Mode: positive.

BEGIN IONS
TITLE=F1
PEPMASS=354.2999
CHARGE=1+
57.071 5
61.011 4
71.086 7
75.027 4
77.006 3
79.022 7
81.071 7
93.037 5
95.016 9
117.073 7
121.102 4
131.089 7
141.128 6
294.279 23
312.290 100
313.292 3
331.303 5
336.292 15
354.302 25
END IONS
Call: The ion is C21H40NO3+. Estimated probability 0.99. Eluted at 5.7 min.
Fragment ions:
354.302 = precursor
336.292 = C21H38NO2+
312.290 = C19H38NO2+
294.279 = C19H36NO+
141.128 = C9H17O+
121.102 = C9H13+
81.071 = C6H9+
71.086 = C5H11+
57.071 = C4H9+

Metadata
Species: Homo sapiens
Acquired on: Q Exactive
Treatment: anti-inflammatory diet
Time: visit T2
Material: feces
Extract: methanol-water (1:1)
Clinical group: rheumatoid arthritis
Method: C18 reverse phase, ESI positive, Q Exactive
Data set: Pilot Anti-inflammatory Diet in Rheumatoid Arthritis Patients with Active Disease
